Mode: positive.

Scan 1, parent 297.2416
strong (>30%): 95.085 [C7H11+] 81.069 [C6H9+] 109.101 [C8H13+] 121.100 [C9H13+] 135.116 [C10H15+] 93.069 [C7H9+] 107.085 [C8H11+] 105.068 [C8H9+] 123.117 [C9H15+]
medium (5-30%): 161.131 [C12H17+] 79.053 [C6H7+] 279.231 [C18H31O2+] 261.221 [C18H29O+] 131.084 [C10H11+] 119.084 [C9H11+] 149.132 [C11H17+] 67.053 [C5H7+] 175.037 97.064 [C6H9O+] 97.100 [C7H13+] 147.115 [C11H15+] 159.117 133.102 145.101 [C11H13+] 91.053 [C7H7+] 151.075 [C9H11O2+] 69.068 139.111 [C9H15O+]
-> The ion is C18H33O3+. Confidence 1.00. Eluted at 5.5 min.

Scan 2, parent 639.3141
strong (>30%): 463.282 464.285
medium (5-30%): 639.316 [precursor] 465.287
weak (<5%): 199.020 [C6H8NaO6+] 460.347 466.294 217.031
-> Ion C34H48NaO10+, likely [M+Na]+ of C34H48O10; structure open. Confidence 0.99. Eluted at 6.4 min.

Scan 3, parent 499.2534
strong (>30%): 305.210 [C19H29O3+] 123.043 [C7H7O2+]
medium (5-30%): 147.043 [C9H7O2+] 306.214 277.215 [C18H29O2+] 329.210 [C21H29O3+] 323.220 [C19H31O4+] 163.074 [C10H11O2+] 381.206 371.220 [C23H31O4+] 370.213 124.047
weak (<5%): 149.058 [C9H9O2+] 353.212 137.057 340.284 161.058 [C10H9O2+] 189.053 148.047 399.213 342.218 313.219 307.218 141.016 409.198 278.219 289.213 427.212
-> Ion C25H39O10+, likely [M+H]+ of C25H38O10; structure open. Confidence 0.93. Eluted at 5.1 min.

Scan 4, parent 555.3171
strong (>30%): 361.273 [C23H37O3+] 123.043 [C7H7O2+] 147.043 [C9H7O2+]
medium (5-30%): 362.277 333.279 385.274 [C25H37O3+] 379.284 [C23H39O4+] 427.283 [C27H39O4+] 437.270 [C21H41O9+] 149.059 [C9H9O2+] 426.270
weak (<5%): 409.275 [C20H41O8+] 386.277 189.053 [C11H9O3+] 124.048 334.284 455.276 [C28H39O5+] 380.290 163.075 137.060 444.288 343.262 438.270 483.276 398.281 465.263 363.280 95.086
-> Ion C29H47O10+, likely [M+H]+ of C29H46O10; structure open. Confidence 0.95. Eluted at 6.1 min.

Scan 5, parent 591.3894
strong (>30%): 151.074 [C9H11O2+] 191.107
medium (5-30%): 175.075 [C11H11O2+] 152.077 217.085 [C13H13O3+] 247.096 [C14H15O4+] 480.359 205.120 [C13H17O2+] 141.019 177.090 [C11H13O2+] 291.086 [C15H15O6+]
weak (<5%): 192.108 165.089 273.074 [C15H13O5+] 555.370 481.364 [C32H49O3+] 415.357 [C28H47O2+] 417.245 125.132 327.106 418.260 293.102 176.077 218.091 219.141 519.349
-> The ion is C34H55O8+. Confidence 0.95. Eluted at 7.1 min.

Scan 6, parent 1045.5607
strong (>30%): 423.362 [C30H47O+] 424.365
medium (5-30%): 405.351 [C30H45+] 599.394 141.017 [C6H5O4+] 217.194 [C16H25+] 147.065 [C6H11O4+] 581.384 [C29H57O11+] 203.178 [C15H23+] 406.356 365.320 [C27H41+] 425.370
weak (<5%): 129.054 [C6H9O3+] 441.372 [C30H49O2+] 600.398 201.163 [C15H21+] 163.059 [C6H11O5+] 177.162 [C13H21+] 511.377 159.028 205.157 189.163 243.209 305.087 582.386 191.179 177.039 85.028
-> Ion C52H85O21+, likely [M+H]+ of C52H84O21; structure open. Confidence 0.95. Eluted at 5.2 min.
Chance of each structure for C52H84O21 [M+H]+: CC1OC(OC2C(OC3C(OC4CCC5(C)C(CCC6(C)C5CC=C5C7CC(C)(C)CC(OC8OCC(O)C(O)C8O)C7(C)CCC56C)C4(C)CO)OC(C(=O)O)C(O)C3O)OCC(O)C2O)C(O)C(O)C1O 0.18 | something else 0.82

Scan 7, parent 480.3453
strong (>30%): 480.343 [precursor] 184.073 [C5H15NO4P+] 104.106 [C5H14NO+] 124.999 [C2H6O4P+] 240.098 [C8H19NO5P+] 181.024 [C5H10O5P+]
medium (5-30%): 86.097 [C5H12N+] 166.062 [C5H13NO3P+] 105.110
weak (<5%): 87.100 185.073
-> The ion is C24H51NO6P+. Class: Glycerophospholipids. Confidence 1.00. Eluted at 6.7 min.

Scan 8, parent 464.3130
strong (>30%): 292.299 [C20H38N+]
medium (5-30%): 293.303 310.308 [C20H40NO+] 464.310 [precursor] 311.311 446.305 390.275 [C20H41NO4P+]
weak (<5%): 155.009 [C3H8O5P+] 447.298 95.085 294.308 121.103 83.087 81.068 98.981 109.102
-> Ion C23H47NO6P+, likely [M+H]+ of C23H46NO6P; structure open. Class: Glycerophospholipids. Confidence 0.99. Eluted at 6.7 min.
Chance of each structure for C23H46NO6P [M+H]+: CCCCCC=CCC=CCCCCCCCCNCCOP(=O)(O)OCC(O)CO (in silico) 0.14 | something else 0.86

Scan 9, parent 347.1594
strong (>30%): 241.096 [C14H13N2O2+] 255.112 [C15H15N2O2+] 283.107 [C16H15N2O3+]
medium (5-30%): 226.073 [C13H10N2O2+•] 240.089 [C14H12N2O2+•] 227.119 256.117 242.098 229.096 [C13H13N2O2+] 213.101 [C13H13N2O+] 210.089 284.110 227.078 268.086 238.085 [C15H12NO2+] 266.082 198.080
weak (<5%): 239.083 315.132 228.120 209.104 197.088 225.070 254.099 116.072 211.092 212.098 187.086
-> Ion C18H23N2O5+, likely [M+H]+ of C18H22N2O5; structure open. Confidence 0.94. Eluted at 4.3 min.

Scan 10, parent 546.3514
strong (>30%): 487.279 [C23H45NaO7P+]
medium (5-30%): 488.280 104.106 [C5H14NO+] 146.981 [C2H5NaO4P+] 546.355 [precursor] 341.303 [C21H41O3+] 184.073
weak (<5%): 489.284
-> LPC 18:0, C26H54NO7P, [M+Na]+ (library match). Compound class: lysophosphatidylcholine. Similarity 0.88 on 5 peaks. Eluted at 7.2 min.

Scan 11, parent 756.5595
strong (>30%): 756.559 [precursor]
weak (<5%): 502.335 [C26H48NO8+] 576.501 594.509 [C36H68NO5+] 694.511
-> [M+Na]+ of HexCer 34:0;O4, C40H79NO10. Another ion of the same compound would help confirm this. Confidence 0.93. Eluted at 9.2 min.

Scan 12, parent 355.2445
strong (>30%): 355.244 [precursor]
medium (5-30%): 95.085 [C7H11+]
weak (<5%): 144.103
-> Ion C18H36NaO5+, likely [M+Na]+ of C18H36O5; structure open. Class: Fatty Acyls. Another ion of the same compound would help confirm this. Confidence 0.91. Eluted at 4.6 min.

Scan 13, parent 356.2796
strong (>30%): 310.273 [C19H36NO2+] 292.263 [C19H34NO+]
medium (5-30%): 311.277 293.266 140.142 [C9H18N+] 356.275 [precursor] 81.069 [C6H9+] 109.100 [C8H13+] 95.083 121.100 [C9H13+] 193.096
weak (<5%): 312.279 264.267 [C18H34N+] 128.144 309.089 275.242 308.257 137.132 67.055 354.240 123.117 163.147 135.114 154.120 114.126 154.155 165.101 161.127
-> Ion C20H38NO4+, likely [M+H]+ of C20H37NO4; structure open. Confidence 0.90. Eluted at 5.0 min.
Chance of each structure for C20H37NO4 [M+H]+: NC(CCCCCCCCC=CCCCCCCCC(=O)O)C(=O)O (in silico) 0.15 | 18-(carboxymethylamino)octadec-9-enoic acid, O=C(O)CCCCCCCC=CCCCCCCCCNCC(=O)O 0.11 | something else 0.74

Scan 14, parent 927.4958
strong (>30%): 437.341 [C30H45O2+] 455.351 [C30H47O3+] 438.345 456.355
medium (5-30%): 419.329 [C30H43O+] 261.184 [C17H25O2+] 141.017 [C6H5O4+] 613.371 [C36H53O8+] 147.064 [C6H11O4+] 231.174 [C16H23O+] 439.349 595.365 [C29H55O12+] 219.174 [C15H23O+] 397.310 [C27H41O2+] 193.159 420.331 159.027 614.382 129.053 [C6H9O3+] 85.028 [C4H5O2+] 215.179 [C16H23+] 289.214 [C19H29O2+] 205.157 [C14H21O+] 457.359 225.074 [C11H13O5+] 189.162 [C14H21+] 379.301 149.132 [C11H17+]
-> Ion C47H75O18+, likely [M+H]+ of C47H74O18; structure open. Class: Prenol lipids. Confidence 0.95. Eluted at 4.8 min.

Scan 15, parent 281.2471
strong (>30%): 95.085 [C7H11+] 81.069 [C6H9+] 93.069 [C7H9+] 105.069 [C8H9+] 109.101 [C8H13+] 121.100 [C9H13+] 133.100 [C10H13+] 147.116 [C11H15+] 135.116 [C10H15+]
medium (5-30%): 83.084 119.085 [C9H11+] 97.100 [C7H13+] 91.054 [C7H7+] 69.069 [C5H9+] 107.085 [C8H11+] 123.116 [C9H15+] 67.055 [C5H7+] 149.131 [C11H17+] 79.054 [C6H7+] 161.131 175.148 97.063 [C6H9O+] 163.148 137.094 85.063 111.080 [C7H11O+] 151.112 [C10H15O+] 137.131 [C10H17+]
-> The ion is C18H33O2+. Class: Fatty Acyls. Confidence 1.00. Eluted at 6.6 min.

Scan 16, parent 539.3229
strong (>30%): 233.165 [C14H21N2O+] 120.080 [C8H10N+] 261.158 [C15H21N2O2+] 86.096 [C5H12N+]
medium (5-30%): 279.168 [C15H23N2O3+] 234.166 148.003 121.084 227.174 [C12H23N2O2+] 166.085 [C9H12NO2+] 262.164 520.266
weak (<5%): 523.287 110.072 137.058 537.239 147.115 518.259 261.028 374.248 201.087 280.174 244.064 87.099 177.049 406.309 207.031 395.255
-> Ion C30H43N4O5+, likely [M+H]+ of C30H42N4O5; structure open. Confidence 0.98. Eluted at 4.2 min.

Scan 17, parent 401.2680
strong (>30%): 151.074 [C9H11O2+]
medium (5-30%): 121.099 147.117 [C11H15+] 191.107 399.318 123.080 [C8H11O+] 123.116 [C9H15+] 147.044 [C9H7O2+] 161.130 189.162 [C14H21+] 93.071 148.120 109.098
-> The ion is C25H37O4+. Confidence 0.96. Eluted at 5.8 min.
Chance of each structure for C25H36O4 [M+H]+: 11'-carboxy-gamma-tocotrienol, CC(=CCCC1(C)CCc2cc(O)c(C)c(C)c2O1)CCC=C(C)CCC(=O)O 0.18 | something else 0.82

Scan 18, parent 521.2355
strong (>30%): 345.203
medium (5-30%): 346.206 199.019 [C6H8NaO6+] 184.073
weak (<5%): 347.207 279.038 518.337 521.232 [precursor] 147.117 128.070
-> Ion C25H38NaO10+, likely [M+Na]+ of C25H38O10; structure open. Confidence 0.96. Eluted at 5.1 min.

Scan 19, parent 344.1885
strong (>30%): 239.146 [C14H23OS+] 222.185 [C14H24NO+]
medium (5-30%): 155.141 [C10H19O+] 139.020 [C7H7OS+] 240.195 [C14H26NO2+] 240.148 223.169 344.188 [precursor] 284.168 [C15H26NO2S+] 258.152
weak (<5%): 212.146 [C12H22NS+] 280.170 [C16H26NOS+] 241.146 95.086 [C7H11+] 96.044 88.038 262.181 241.199 298.183 246.185 238.162 154.159 85.100 169.104 255.140
-> Tentative composition C17H30NO4S+. Confidence 0.57. Eluted at 5.0 min.

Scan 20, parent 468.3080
strong (>30%): 184.073 [C5H15NO4P+]
medium (5-30%): 104.107 [C5H14NO+] 468.303 [precursor] 124.999 [C2H6O4P+] 86.094
weak (<5%): 186.081 285.237 450.290 355.122 105.109 373.139 133.104 117.069 93.068 168.062 217.089 337.112 149.096
-> LPC 14:0, C22H46NO7P, [M+H]+; lysophosphatidylcholine by its class-specific fragments. Branching and the place of the chain on the backbone are not determined. Eluted at 5.9 min.

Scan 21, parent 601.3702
strong (>30%): 425.338 [C27H46NaO2+] 199.021 [C6H8NaO6+] 601.371 [precursor] 426.342 217.032
medium (5-30%): 167.068 162.999 [C6H4NaO4+] 218.036 181.008
weak (<5%): 95.085 200.025 427.336 468.352 467.355 165.093 255.212 161.127 109.101
-> The ion is C33H54NaO8+. Another ion of the same compound would help confirm this. Confidence 0.97. Eluted at 6.7 min.

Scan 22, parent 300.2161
strong (>30%): 128.070 [C6H10NO2+] 142.085 [C7H12NO2+]
medium (5-30%): 100.075 [C5H10NO+] 188.091 [C8H14NO4+] 254.210 [C15H28NO2+] 129.073 175.037
weak (<5%): 300.215 [precursor] 286.045 189.093 143.087 70.065 258.053
-> Ion C16H30NO4+, likely [M+H]+ of C16H29NO4; structure open. Confidence 0.97. Eluted at 4.5 min.
Chance of each structure for C16H29NO4 [M+H]+: 4-(2-ethylhexoxy)-4-oxo-2-pyrrolidin-1-ylbutanoic acid, CCCCC(CC)COC(=O)CC(C(=O)O)N1CCCC1 0.22 | CCCCC(CC)COC(=O)CCN1CCCC1C(=O)O (in silico) 0.08 | something else 0.70

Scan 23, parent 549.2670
strong (>30%): 373.234 [C21H34NaO4+]
medium (5-30%): 374.237 199.021 [C8H7O6+]
weak (<5%): 549.264 [precursor] 375.240 123.044 333.241
-> Ion C27H42NaO10+, likely [M+Na]+ of C27H42O10; structure open. Class: Steroids and steroid derivatives. Confidence 0.99. Eluted at 5.6 min.

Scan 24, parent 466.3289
strong (>30%): 294.315 [C20H40N+]
medium (5-30%): 295.318 312.326 [C20H42NO+] 392.289 [C20H43NO4P+] 155.007 313.329 448.318 [C23H47NO5P+] 466.323 [precursor]
weak (<5%): 296.318 98.984 [H4O4P+] 95.085 [C7H11+] 165.089
-> Ion C23H49NO6P+, likely [M+H]+ of C23H48NO6P; structure open. Class: Glycerophospholipids. Confidence 0.98. Eluted at 7.2 min.
Chance of each structure for C23H48NO6P [M+H]+: CCCCCCCCC=CCCCCCCCCNCCOP(=O)(O)OCC(O)CO (in silico) 0.09 | something else 0.91

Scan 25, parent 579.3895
strong (>30%): 367.335 [C27H43+] 385.346 [C27H45O+] 141.017 [C6H5O4+] 368.339
medium (5-30%): 241.195 [C18H25+] 386.350 255.210 [C19H27+] 259.205 [C18H27O+] 187.147 [C14H19+] 95.083 147.117 [C11H15+] 205.158 [C14H21O+] 189.162 [C14H21+] 201.165 133.099 161.133 215.178 [C16H23+] 203.180 283.242 [C21H31+] 149.131 [C11H17+] 109.101 [C8H13+] 159.028 [C6H7O5+] 257.223 123.116 [C9H15+] 311.272 [C23H35+] 111.114 242.193 311.222
-> The ion is C33H55O8+. Class: Steroids and steroid derivatives. Confidence 0.99. Eluted at 6.7 min.

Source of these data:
Species: Mus musculus
MS platform: maXis
Extract: 50% methanol
Treatment: Salmonella infection
Health: healthy
Method: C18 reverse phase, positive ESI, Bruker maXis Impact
Sex: male
Material: feces
Time: day 0
Project: SEED - Mouse Fecal Samples
Tags: mouse, fecal, CMI, SEED
Repository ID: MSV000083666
